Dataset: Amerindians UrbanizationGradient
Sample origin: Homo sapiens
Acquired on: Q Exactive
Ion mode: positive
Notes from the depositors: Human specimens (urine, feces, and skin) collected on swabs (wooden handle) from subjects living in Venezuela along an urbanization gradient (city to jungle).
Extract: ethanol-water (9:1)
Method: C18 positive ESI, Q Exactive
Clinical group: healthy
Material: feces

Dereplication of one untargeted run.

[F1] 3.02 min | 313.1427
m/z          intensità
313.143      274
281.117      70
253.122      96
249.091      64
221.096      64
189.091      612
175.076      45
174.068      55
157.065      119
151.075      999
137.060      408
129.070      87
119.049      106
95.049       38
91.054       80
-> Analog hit: 1-(4-hydroxy-3-methoxyphenyl)-6-methoxy-2,3-dimethyl-3,4-dihydro-1H-naphthalene-2,7-diol | COc1cc(C2c3cc(O)c(OC)cc3CC(C)C2(C)O)ccc1O | [M+H-H2O]+ | delta -14.0157 | -CH2. 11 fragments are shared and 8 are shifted. That gives C19H21O4+. The formula is firmer than the structure.
Annotated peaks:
- 91.054 = C7H7+
- 119.049 = C8H7O+
- 129.070 = C10H9+
- 137.060 = C8H9O2+
- 151.075 = C9H11O2+
- 157.065 = C11H9O+
- 175.076 = C11H11O2+
- 189.091 = C12H13O2+
- 313.143 = C19H21O4+ (precursor)

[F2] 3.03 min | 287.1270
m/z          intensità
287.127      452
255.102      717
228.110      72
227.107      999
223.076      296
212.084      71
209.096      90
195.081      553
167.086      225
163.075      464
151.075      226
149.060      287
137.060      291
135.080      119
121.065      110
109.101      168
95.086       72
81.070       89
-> Composition C17H19O4+; not identified further. Class: Stilbenes.
Annotated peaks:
- 81.070 = C6H9+
- 95.086 = C7H11+
- 109.101 = C8H13+
- 121.065 = C8H9O+
- 135.080 = C9H11O+
- 137.060 = C8H9O2+
- 149.060 = C9H9O2+
- 151.075 = C9H11O2+
- 163.075 = C10H11O2+
- 167.086 = C13H11+
- 195.081 = C14H11O+ loss of C3H8O3
- 209.096 = C15H13O+ loss of C2H6O3
- 223.076 = C15H11O2+ loss of C2H8O2
- 227.107 = C15H15O2+ loss of C2H4O2
- 255.102 = C16H15O3+ loss of CH4O
- 287.127 = C17H19O4+ (precursor)

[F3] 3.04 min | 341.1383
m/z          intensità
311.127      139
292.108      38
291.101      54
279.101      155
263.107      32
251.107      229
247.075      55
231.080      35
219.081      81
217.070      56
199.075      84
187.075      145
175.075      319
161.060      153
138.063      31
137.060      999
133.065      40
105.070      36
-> Composition C20H21O5+; not identified further.
Annotated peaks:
- 133.065 = C9H9O+
- 137.060 = C8H9O2+
- 161.060 = C10H9O2+
- 175.075 = C11H11O2+
- 187.075 = C12H11O2+
- 199.075 = C13H11O2+
- 219.081 = C16H11O+
- 247.075 = C17H11O2+ loss of C3H10O3
- 251.107 = C17H15O2+ loss of C3H6O3
- 279.101 = C18H15O3+ loss of C2H6O2
- 291.101 = C19H15O3+ loss of CH6O2
- 311.127 = C19H19O4+ loss of CH2O

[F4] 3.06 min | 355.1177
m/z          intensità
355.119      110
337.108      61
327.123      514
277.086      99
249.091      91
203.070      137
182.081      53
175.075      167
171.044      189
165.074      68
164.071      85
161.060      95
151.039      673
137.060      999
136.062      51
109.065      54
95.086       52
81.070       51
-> Composition C20H19O6+; not identified further.
Annotated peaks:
- 81.070 = C6H9+
- 95.086 = C7H11+
- 109.065 = C7H9O+
- 137.060 = C8H9O2+
- 151.039 = C8H7O3+
- 161.060 = C10H9O2+
- 171.044 = C11H7O2+
- 175.075 = C11H11O2+
- 203.070 = C12H11O3+
- 249.091 = C17H13O2+
- 277.086 = C18H13O3+ loss of C2H6O3
- 327.123 = C19H19O5+ loss of CO
- 337.108 = C20H17O5+ loss of H2O
- 355.119 = C20H19O6+ (precursor)
Chance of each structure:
- COc1cc(C2Oc3c(OC)cc(C=CC=O)cc3C2C=O)ccc1O as [M+H]+: 0.20
- COc1cc(C=C(C=O)C(C=O)=Cc2ccc(O)c(OC)c2)ccc1O as [M+H]+: 0.08
- COc1cc(C2OC(=O)C3C(c4ccc(O)c(OC)c4)OCC23)ccc1O as [M+H-H2O]+: 0.04
- COc1cc(C(=O)C2COCC2C(=O)c2ccc(O)c(OC)c2)ccc1O as [M+H-H2O]+: 0.03
- Preussidone, COc1cc(C2=CC(=O)C(C)(c3ccc(O)c(OC)c3)C2=O)ccc1O as [M+H]+: 0.03
- none of these: 0.62

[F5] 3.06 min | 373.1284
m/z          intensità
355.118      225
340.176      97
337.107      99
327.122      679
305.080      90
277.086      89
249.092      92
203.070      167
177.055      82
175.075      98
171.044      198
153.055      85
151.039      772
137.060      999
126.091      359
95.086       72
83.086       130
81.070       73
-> C20H21O7+; most likely C20H20O7 as [M+H]+. No structure assigned.
Annotated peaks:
- 81.070 = C6H9+
- 83.086 = C6H11+
- 95.086 = C7H11+
- 137.060 = C8H9O2+
- 151.039 = C8H7O3+
- 153.055 = C8H9O3+
- 171.044 = C11H7O2+
- 175.075 = C11H11O2+
- 177.055 = C10H9O3+
- 203.070 = C12H11O3+
- 249.092 = C17H13O2+
- 277.086 = C18H13O3+ loss of C2H8O4
- 305.080 = C19H13O4+ loss of CH8O3
- 327.122 = C19H19O5+ loss of CH2O2
- 337.107 = C20H17O5+ loss of 2 H2O
- 355.118 = C20H19O6+ loss of H2O
Chance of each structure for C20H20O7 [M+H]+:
- COc1cc(C2OC(=O)C3C(c4ccc(O)c(OC)c4)OCC23)ccc1O: 0.16
- COc1cc(CC2C(=O)OCC2C(=O)c2ccc(O)c(OC)c2)ccc1O: 0.06
- none of these: 0.78

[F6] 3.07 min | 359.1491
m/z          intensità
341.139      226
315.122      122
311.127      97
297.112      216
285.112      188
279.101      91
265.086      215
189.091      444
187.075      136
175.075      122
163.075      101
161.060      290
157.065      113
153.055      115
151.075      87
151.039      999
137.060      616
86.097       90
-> C20H23O6+; most likely C20H22O6 as [M+H]+. No structure assigned.
Annotated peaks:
- 137.060 = C8H9O2+
- 151.039 = C8H7O3+
- 151.075 = C9H11O2+
- 153.055 = C8H9O3+
- 157.065 = C11H9O+
- 161.060 = C10H9O2+
- 163.075 = C10H11O2+
- 175.075 = C11H11O2+
- 187.075 = C12H11O2+
- 189.091 = C12H13O2+
- 265.086 = C17H13O3+ loss of C3H10O3
- 279.101 = C18H15O3+ loss of C2H8O3
- 285.112 = C17H17O4+ loss of C3H6O2
- 297.112 = C18H17O4+ loss of C2H6O2
- 311.127 = C19H19O4+ loss of CH4O2
- 315.122 = C18H19O5+ loss of C2H4O
- 341.139 = C20H21O5+ loss of H2O
Chance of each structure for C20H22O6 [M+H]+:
- COc1cc(C(=O)C2COC(c3ccc(O)c(OC)c3)C2C)ccc1O: 0.04
- COc1cc(CC2COCC2C(=O)c2ccc(O)c(OC)c2)ccc1O: 0.04
- pinoresinol, COc1cc(C2OCC3C(c4ccc(O)c(OC)c4)OCC23)ccc1O: 0.03
- none of these: 0.89

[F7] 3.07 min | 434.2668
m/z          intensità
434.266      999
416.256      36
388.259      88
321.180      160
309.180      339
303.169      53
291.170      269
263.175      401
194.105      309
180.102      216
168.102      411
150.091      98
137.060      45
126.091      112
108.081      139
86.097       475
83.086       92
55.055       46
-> Composition C23H36N3O5+; not identified further.
Annotated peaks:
- 55.055 = C4H7+
- 83.086 = C6H11+
- 86.097 = C5H12N+
- 108.081 = C7H10N+
- 126.091 = C7H12NO+
- 137.060 = C8H9O2+
- 150.091 = C9H12NO+
- 168.102 = C9H14NO2+
- 180.102 = C10H14NO2+
- 194.105 = C10H14N2O2+•
- 263.175 = C15H23N2O2+
- 291.170 = C16H23N2O3+
- 309.180 = C16H25N2O4+
- 321.180 = C17H25N2O4+
- 388.259 = C22H34N3O3+ loss of CH2O2
- 416.256 = C23H34N3O4+ loss of H2O
- 434.266 = C23H36N3O5+ (precursor)

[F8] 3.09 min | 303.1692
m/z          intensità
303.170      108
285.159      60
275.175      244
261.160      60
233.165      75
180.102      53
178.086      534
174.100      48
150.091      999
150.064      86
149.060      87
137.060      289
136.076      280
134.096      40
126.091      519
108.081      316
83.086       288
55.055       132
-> Composition C17H23N2O3+; not identified further.
Annotated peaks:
- 55.055 = C4H7+
- 83.086 = C6H11+
- 108.081 = C7H10N+
- 126.091 = C7H12NO+
- 134.096 = C9H12N+
- 136.076 = C8H10NO+
- 137.060 = C8H9O2+
- 149.060 = C9H9O2+
- 150.091 = C9H12NO+
- 178.086 = C10H12NO2+
- 180.102 = C10H14NO2+
- 233.165 = C14H21N2O+ loss of C3H2O2
- 261.160 = C15H21N2O2+ loss of C2H2O
- 275.175 = C16H23N2O2+ loss of CO
- 285.159 = C17H21N2O2+ loss of H2O
- 303.170 = C17H23N2O3+ (precursor)

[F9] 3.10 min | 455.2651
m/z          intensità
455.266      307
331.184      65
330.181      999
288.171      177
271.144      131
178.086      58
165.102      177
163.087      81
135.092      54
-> Composition C25H35N4O4+; not identified further.
Annotated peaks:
- 135.092 = C8H11N2+
- 163.087 = C9H11N2O+
- 165.102 = C9H13N2O+
- 178.086 = C10H12NO2+
- 271.144 = C16H19N2O2+
- 288.171 = C16H22N3O2+
- 330.181 = C18H24N3O3+
- 455.266 = C25H35N4O4+ (precursor)

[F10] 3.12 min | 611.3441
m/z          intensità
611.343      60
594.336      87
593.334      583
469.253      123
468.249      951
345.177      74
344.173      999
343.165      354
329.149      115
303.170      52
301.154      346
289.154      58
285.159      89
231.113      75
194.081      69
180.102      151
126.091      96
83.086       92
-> C33H47N4O7+; most likely C33H46N4O7 as [M+H]+. No structure assigned. Class: Tetrapyrroles and derivatives.
Annotated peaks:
- 83.086 = C6H11+
- 126.091 = C7H12NO+
- 180.102 = C10H14NO2+
- 194.081 = C10H12NO3+
- 231.113 = C13H15N2O2+
- 285.159 = C17H21N2O2+
- 289.154 = C16H21N2O3+
- 301.154 = C17H21N2O3+
- 303.170 = C17H23N2O3+
- 329.149 = C18H21N2O4+
- 343.165 = C19H23N2O4+
- 344.173 = C19H24N2O4+•
- 468.249 = C26H34N3O5+
- 593.334 = C33H45N4O6+ loss of H2O
- 611.343 = C33H47N4O7+ (precursor)

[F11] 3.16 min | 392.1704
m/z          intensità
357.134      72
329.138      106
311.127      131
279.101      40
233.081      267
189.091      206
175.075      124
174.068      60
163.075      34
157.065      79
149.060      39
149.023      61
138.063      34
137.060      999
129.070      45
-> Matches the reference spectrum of Nortrachelogenin. Formula C20H22O7, ion [M+NH4]+, structure COc1cc(CC2COC(=O)C2(O)Cc2ccc(O)c(OC)c2)ccc1O. (Lignans, neolignans and related compounds > Furanoid lignans).
Annotated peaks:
- 129.070 = C10H9+
- 137.060 = C8H9O2+
- 149.060 = C9H9O2+
- 157.065 = C11H9O+
- 163.075 = C10H11O2+
- 175.075 = C11H11O2+
- 189.091 = C12H13O2+
- 233.081 = C13H13O4+
- 279.101 = C18H15O3+
- 311.127 = C19H19O4+ loss of CH7NO3
- 329.138 = C19H21O5+ loss of CH5NO2
- 357.134 = C20H21O6+ loss of H2O + NH3

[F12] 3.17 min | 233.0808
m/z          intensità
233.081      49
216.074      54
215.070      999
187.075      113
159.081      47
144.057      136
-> Level 3: related to the [M+H]+ ion of Citrinin, CC1=c2c(C)c(O)c(C(=O)O)c(O)c2=COC1C, with -H2O (-18.0106 Da). (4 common, 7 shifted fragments) Ion formula C13H13O4+. The link is tentative. Co-elutes with F11, which gives this ion as a fragment: possibly formed in the source.
Annotated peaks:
- 144.057 = C10H8O+•
- 159.081 = C11H11O+ loss of C2H2O3
- 187.075 = C12H11O2+ loss of CH2O2
- 215.070 = C13H11O3+ loss of H2O
- 233.081 = C13H13O4+ (precursor)

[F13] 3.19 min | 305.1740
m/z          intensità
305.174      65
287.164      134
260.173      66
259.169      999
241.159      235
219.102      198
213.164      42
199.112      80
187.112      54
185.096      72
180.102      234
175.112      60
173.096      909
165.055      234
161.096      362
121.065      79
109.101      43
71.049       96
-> Composition C18H25O4+; not identified further.
Annotated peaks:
- 71.049 = C4H7O+
- 109.101 = C8H13+
- 121.065 = C8H9O+
- 161.096 = C11H13O+
- 165.055 = C9H9O3+
- 173.096 = C12H13O+
- 175.112 = C12H15O+
- 185.096 = C13H13O+
- 187.112 = C13H15O+
- 199.112 = C14H15O+
- 213.164 = C16H21+ loss of C2H4O4
- 219.102 = C13H15O3+ loss of C5H10O
- 241.159 = C17H21O+ loss of CH2O2 + H2O
- 259.169 = C17H23O2+ loss of CH2O2
- 287.164 = C18H23O3+ loss of H2O
- 305.174 = C18H25O4+ (precursor)

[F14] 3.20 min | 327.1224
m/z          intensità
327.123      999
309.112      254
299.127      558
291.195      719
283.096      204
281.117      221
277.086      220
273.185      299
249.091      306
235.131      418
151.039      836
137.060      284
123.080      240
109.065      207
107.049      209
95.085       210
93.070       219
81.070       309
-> Composition C19H19O5+; not identified further.
Annotated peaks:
- 81.070 = C6H9+
- 93.070 = C7H9+
- 95.085 = C7H11+
- 107.049 = C7H7O+
- 109.065 = C7H9O+
- 123.080 = C8H11O+
- 137.060 = C8H9O2+
- 151.039 = C8H7O3+
- 249.091 = C17H13O2+ loss of C2H6O3
- 277.086 = C18H13O3+ loss of CH6O2
- 281.117 = C18H17O3+ loss of CH2O2
- 283.096 = C17H15O4+ loss of C2H4O
- 299.127 = C18H19O4+ loss of CO
- 309.112 = C19H17O4+ loss of H2O
- 327.123 = C19H19O5+ (precursor)

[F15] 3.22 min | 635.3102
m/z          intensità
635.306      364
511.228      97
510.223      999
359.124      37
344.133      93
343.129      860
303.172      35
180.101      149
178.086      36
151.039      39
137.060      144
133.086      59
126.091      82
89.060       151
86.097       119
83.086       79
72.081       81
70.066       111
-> C34H43N4O8+; most likely C34H42N4O8 as [M+H]+. No structure assigned. Class: Tetrapyrroles and derivatives.
Annotated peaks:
- 70.066 = C4H8N+
- 72.081 = C4H10N+
- 83.086 = C6H11+
- 86.097 = C5H12N+
- 126.091 = C7H12NO+
- 137.060 = C8H9O2+
- 180.101 = C10H14NO2+
- 343.129 = C18H19N2O5+
- 510.223 = C27H32N3O7+
- 635.306 = C34H43N4O8+ (precursor)

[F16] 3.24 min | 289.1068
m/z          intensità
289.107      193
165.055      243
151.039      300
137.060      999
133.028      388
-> C16H17O5+; most likely C16H16O5 as [M+H]+. No structure assigned. Class: Stilbenes.
Annotated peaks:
- 133.028 = C8H5O2+
- 137.060 = C8H9O2+
- 151.039 = C8H7O3+
- 165.055 = C9H9O3+
- 289.107 = C16H17O5+ (precursor)
Chance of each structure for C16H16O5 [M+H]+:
- 1,2-bis(4-hydroxy-3-methoxyphenyl)ethanone, COc1cc(CC(=O)c2ccc(O)c(OC)c2)ccc1O: 0.23
- COc1ccc(C(=O)Cc2ccc(O)c(OC)c2)c(O)c1: 0.03
- none of these: 0.74

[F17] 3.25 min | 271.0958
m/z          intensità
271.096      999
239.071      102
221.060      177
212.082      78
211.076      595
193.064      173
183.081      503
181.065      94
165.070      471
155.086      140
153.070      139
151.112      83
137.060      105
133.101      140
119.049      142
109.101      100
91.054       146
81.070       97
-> Composition C16H15O4+; not identified further. Class: Stilbenes.
Annotated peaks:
- 81.070 = C6H9+
- 91.054 = C7H7+
- 119.049 = C8H7O+
- 137.060 = C8H9O2+
- 153.070 = C12H9+
- 155.086 = C12H11+
- 165.070 = C13H9+
- 181.065 = C13H9O+ loss of C3H6O3
- 183.081 = C13H11O+ loss of C3H4O3
- 193.064 = C14H9O+ loss of C2H6O3
- 211.076 = C14H11O2+ loss of C2H4O2
- 221.060 = C15H9O2+ loss of CH6O2
- 239.071 = C15H11O3+ loss of CH4O
- 271.096 = C16H15O4+ (precursor)

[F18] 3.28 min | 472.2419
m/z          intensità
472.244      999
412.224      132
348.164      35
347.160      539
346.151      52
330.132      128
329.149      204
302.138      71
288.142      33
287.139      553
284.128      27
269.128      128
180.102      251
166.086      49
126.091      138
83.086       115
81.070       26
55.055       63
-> C25H34N3O6+; most likely C25H33N3O6 as [M+H]+. No structure assigned. Class: Tetrapyrroles and derivatives.
Annotated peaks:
- 55.055 = C4H7+
- 81.070 = C6H9+
- 83.086 = C6H11+
- 126.091 = C7H12NO+
- 166.086 = C9H12NO2+
- 180.102 = C10H14NO2+
- 269.128 = C16H17N2O2+
- 284.128 = C17H18NO3+
- 287.139 = C16H19N2O3+
- 302.138 = C17H20NO4+
- 329.149 = C18H21N2O4+
- 330.132 = C18H20NO5+
- 347.160 = C18H23N2O5+
- 412.224 = C23H30N3O4+ loss of C2H4O2
- 472.244 = C25H34N3O6+ (precursor)

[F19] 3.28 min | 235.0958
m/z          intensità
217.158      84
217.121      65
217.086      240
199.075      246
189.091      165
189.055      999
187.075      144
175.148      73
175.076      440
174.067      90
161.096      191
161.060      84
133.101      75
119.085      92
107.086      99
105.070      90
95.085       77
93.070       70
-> Tentative composition C13H15O4+. This ion alone may not settle the call.
Annotated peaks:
- 93.070 = C7H9+
- 95.085 = C7H11+
- 105.070 = C8H9+
- 107.086 = C8H11+
- 119.085 = C9H11+
- 133.101 = C10H13+
- 161.060 = C10H9O2+ loss of C3H6O2
- 161.096 = C11H13O+ loss of C2H2O3
- 175.076 = C11H11O2+ loss of C2H4O2
- 187.075 = C12H11O2+ loss of CH4O2
- 189.055 = C11H9O3+ loss of C2H6O
- 189.091 = C12H13O2+ loss of CH2O2
- 199.075 = C13H11O2+ loss of 2 H2O
- 217.086 = C13H13O3+ loss of H2O

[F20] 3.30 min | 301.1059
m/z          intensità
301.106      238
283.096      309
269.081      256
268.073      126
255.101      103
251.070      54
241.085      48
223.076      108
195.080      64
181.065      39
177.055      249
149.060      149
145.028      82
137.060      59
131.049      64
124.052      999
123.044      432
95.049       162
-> C17H17O5+; most likely C17H16O5 as [M+H]+. No structure assigned.
Annotated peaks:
- 95.049 = C6H7O+
- 123.044 = C7H7O2+
- 124.052 = C7H8O2+•
- 131.049 = C9H7O+
- 137.060 = C8H9O2+
- 145.028 = C9H5O2+
- 149.060 = C9H9O2+
- 177.055 = C10H9O3+
- 195.080 = C14H11O+
- 223.076 = C15H11O2+ loss of C2H6O3
- 241.085 = C15H13O3+ loss of C2H4O2
- 251.070 = C16H11O3+ loss of CH6O2
- 255.101 = C16H15O3+ loss of CH2O2
- 268.073 = C16H12O4+•
- 269.081 = C16H13O4+ loss of CH4O
- 283.096 = C17H15O4+ loss of H2O
- 301.106 = C17H17O5+ (precursor)
Chance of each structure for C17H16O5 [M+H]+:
- COc1cc(C=C(C=O)Oc2ccccc2OC)ccc1O: 0.42
- 2,3-bis(4-hydroxy-3-methoxyphenyl)prop-2-enal, COc1cc(C=C(C=O)c2ccc(O)c(OC)c2)ccc1O: 0.03
- none of these: 0.55

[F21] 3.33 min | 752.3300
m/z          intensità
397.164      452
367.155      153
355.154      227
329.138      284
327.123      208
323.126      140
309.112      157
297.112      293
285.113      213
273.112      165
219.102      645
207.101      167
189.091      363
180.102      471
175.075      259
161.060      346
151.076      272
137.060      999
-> Composition C40H50NO13+; not identified further.
Annotated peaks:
- 137.060 = C8H9O2+
- 151.076 = C9H11O2+
- 161.060 = C10H9O2+
- 175.075 = C11H11O2+
- 180.102 = C10H14NO2+
- 189.091 = C12H13O2+
- 207.101 = C12H15O3+
- 219.102 = C13H15O3+
- 273.112 = C16H17O4+
- 285.113 = C17H17O4+
- 297.112 = C18H17O4+
- 309.112 = C19H17O4+
- 327.123 = C19H19O5+
- 329.138 = C19H21O5+
- 355.154 = C21H23O5+
- 367.155 = C22H23O5+
- 397.164 = C23H25O6+

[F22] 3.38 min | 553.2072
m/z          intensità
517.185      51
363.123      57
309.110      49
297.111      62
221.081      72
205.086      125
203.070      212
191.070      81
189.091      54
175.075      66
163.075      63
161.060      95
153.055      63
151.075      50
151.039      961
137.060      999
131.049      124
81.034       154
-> C30H33O10+; most likely C30H32O10 as [M+H]+. No structure assigned.
Annotated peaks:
- 81.034 = C5H5O+
- 131.049 = C9H7O+
- 137.060 = C8H9O2+
- 151.039 = C8H7O3+
- 151.075 = C9H11O2+
- 153.055 = C8H9O3+
- 161.060 = C10H9O2+
- 163.075 = C10H11O2+
- 175.075 = C11H11O2+
- 189.091 = C12H13O2+
- 191.070 = C11H11O3+
- 203.070 = C12H11O3+
- 205.086 = C12H13O3+
- 221.081 = C12H13O4+
- 297.111 = C18H17O4+
- 363.123 = C22H19O5+
- 517.185 = C30H29O8+ loss of 2 H2O

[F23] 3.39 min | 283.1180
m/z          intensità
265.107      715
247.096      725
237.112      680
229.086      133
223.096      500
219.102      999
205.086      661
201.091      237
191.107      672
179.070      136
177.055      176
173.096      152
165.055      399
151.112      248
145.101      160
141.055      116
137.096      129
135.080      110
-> C14H19O6+; most likely C14H18O6 as [M+H]+. No structure assigned.
Annotated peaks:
- 135.080 = C9H11O+
- 137.096 = C9H13O+
- 141.055 = C7H9O3+
- 145.101 = C11H13+
- 151.112 = C10H15O+
- 165.055 = C9H9O3+
- 173.096 = C12H13O+
- 177.055 = C10H9O3+
- 179.070 = C10H11O3+
- 191.107 = C12H15O2+ loss of C2H4O4
- 201.091 = C13H13O2+ loss of CH6O4
- 205.086 = C12H13O3+ loss of C2H6O3
- 219.102 = C13H15O3+ loss of CH2O2 + H2O
- 223.096 = C12H15O4+ loss of C2H4O2
- 229.086 = C14H13O3+ loss of 3 H2O
- 237.112 = C13H17O4+ loss of CH2O2
- 247.096 = C14H15O4+ loss of 2 H2O
- 265.107 = C14H17O5+ loss of H2O

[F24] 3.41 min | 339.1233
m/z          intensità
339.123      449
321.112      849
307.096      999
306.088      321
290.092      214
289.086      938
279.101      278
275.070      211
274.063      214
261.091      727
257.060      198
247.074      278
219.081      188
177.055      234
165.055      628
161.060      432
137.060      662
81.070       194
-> Composition C20H19O5+; not identified further.
Annotated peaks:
- 81.070 = C6H9+
- 137.060 = C8H9O2+
- 161.060 = C10H9O2+
- 165.055 = C9H9O3+
- 177.055 = C10H9O3+
- 219.081 = C16H11O+
- 247.074 = C17H11O2+ loss of C3H8O3
- 261.091 = C18H13O2+ loss of C2H6O3
- 274.063 = C18H10O3+•
- 275.070 = C18H11O3+ loss of C2H8O2
- 279.101 = C18H15O3+ loss of C2H4O2
- 289.086 = C19H13O3+ loss of CH6O2
- 306.088 = C19H14O4+•
- 307.096 = C19H15O4+ loss of CH4O
- 321.112 = C20H17O4+ loss of H2O
- 339.123 = C20H19O5+ (precursor)

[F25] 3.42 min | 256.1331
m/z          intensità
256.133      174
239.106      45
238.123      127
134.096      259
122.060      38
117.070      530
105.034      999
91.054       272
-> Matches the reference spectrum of N-Benzoyl-L-phenylalaninol. Formula C16H17NO2, ion [M+H]+, structure O=C(NC(CO)Cc1ccccc1)c1ccccc1. Class: Benzenoids / Benzene and substituted derivatives.
Annotated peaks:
- 91.054 = C7H7+ benzyl/tropylium
- 105.034 = C7H5O+ benzoyl
- 117.070 = C9H9+
- 122.060 = C7H8NO+
- 134.096 = C9H12N+
- 238.123 = C16H16NO+ loss of H2O
- 239.106 = C16H15O2+ loss of NH3
- 256.133 = C16H18NO2+ (precursor)

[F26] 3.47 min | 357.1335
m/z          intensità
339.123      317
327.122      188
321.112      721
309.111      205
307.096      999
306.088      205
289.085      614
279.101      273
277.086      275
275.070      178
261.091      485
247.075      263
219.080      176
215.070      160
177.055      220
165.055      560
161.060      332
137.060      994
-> Composition C20H21O6+; not identified further.
Annotated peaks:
- 137.060 = C8H9O2+
- 161.060 = C10H9O2+
- 165.055 = C9H9O3+
- 177.055 = C10H9O3+
- 215.070 = C13H11O3+
- 219.080 = C16H11O+
- 247.075 = C17H11O2+
- 261.091 = C18H13O2+ loss of C2H8O4
- 275.070 = C18H11O3+ loss of C2H10O3
- 277.086 = C18H13O3+ loss of C2H8O3
- 279.101 = C18H15O3+ loss of C2H6O3
- 289.085 = C19H13O3+ loss of CH8O3
- 306.088 = C19H14O4+•
- 307.096 = C19H15O4+ loss of CH6O2
- 309.111 = C19H17O4+ loss of CH4O2
- 321.112 = C20H17O4+ loss of 2 H2O
- 327.122 = C19H19O5+ loss of CH2O
- 339.123 = C20H19O5+ loss of H2O

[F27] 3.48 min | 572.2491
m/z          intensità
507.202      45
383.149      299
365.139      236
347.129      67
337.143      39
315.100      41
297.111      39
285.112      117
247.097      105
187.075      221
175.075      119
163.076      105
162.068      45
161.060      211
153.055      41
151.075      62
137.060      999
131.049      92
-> C30H38NO10+; most likely C30H34O10 as [M+NH4]+. No structure assigned.
Annotated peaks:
- 131.049 = C9H7O+
- 137.060 = C8H9O2+
- 151.075 = C9H11O2+
- 153.055 = C8H9O3+
- 161.060 = C10H9O2+
- 163.076 = C10H11O2+
- 175.075 = C11H11O2+
- 187.075 = C12H11O2+
- 247.097 = C14H15O4+
- 285.112 = C17H17O4+
- 347.129 = C22H19O4+
- 365.139 = C22H21O5+
- 383.149 = C22H23O6+
- 507.202 = C29H31O8+ loss of CH7NO2

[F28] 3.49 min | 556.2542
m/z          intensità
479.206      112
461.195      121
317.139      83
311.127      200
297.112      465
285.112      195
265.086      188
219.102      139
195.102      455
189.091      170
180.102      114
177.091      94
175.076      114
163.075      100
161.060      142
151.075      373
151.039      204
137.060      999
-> C30H38NO9+; most likely C30H34O9 as [M+NH4]+. No structure assigned.
Annotated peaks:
- 137.060 = C8H9O2+
- 151.039 = C8H7O3+
- 151.075 = C9H11O2+
- 161.060 = C10H9O2+
- 163.075 = C10H11O2+
- 175.076 = C11H11O2+
- 177.091 = C11H13O2+
- 180.102 = C10H14NO2+
- 189.091 = C12H13O2+
- 195.102 = C11H15O3+
- 219.102 = C13H15O3+
- 265.086 = C17H13O3+
- 285.112 = C17H17O4+
- 297.112 = C18H17O4+
- 311.127 = C19H19O4+
- 317.139 = C18H21O5+
- 461.195 = C28H29O6+ loss of C2H9NO3
- 479.206 = C28H31O7+ loss of C2H7NO2
Chance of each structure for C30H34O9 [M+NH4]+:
- COc1cc(C2Oc3c(OC)cc(C4Oc5c(OC)cc(CCCO)cc5C4CO)cc3C2CO)ccc1O: 0.29
- none of these: 0.71

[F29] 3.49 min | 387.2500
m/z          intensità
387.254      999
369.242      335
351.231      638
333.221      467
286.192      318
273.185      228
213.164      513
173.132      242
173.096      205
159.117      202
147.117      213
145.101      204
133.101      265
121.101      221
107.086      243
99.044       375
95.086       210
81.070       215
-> Composition C24H35O4+; not identified further. Class: Steroids and steroid derivatives.
Annotated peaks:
- 81.070 = C6H9+
- 95.086 = C7H11+
- 99.044 = C5H7O2+
- 107.086 = C8H11+
- 133.101 = C10H13+
- 145.101 = C11H13+
- 147.117 = C11H15+
- 159.117 = C12H15+
- 173.096 = C12H13O+
- 173.132 = C13H17+
- 213.164 = C16H21+
- 273.185 = C18H25O2+
- 286.192 = C19H26O2+•
- 333.221 = C24H29O+ loss of 3 H2O
- 351.231 = C24H31O2+ loss of 2 H2O
- 369.242 = C24H33O3+ loss of H2O
- 387.254 = C24H35O4+ (precursor)
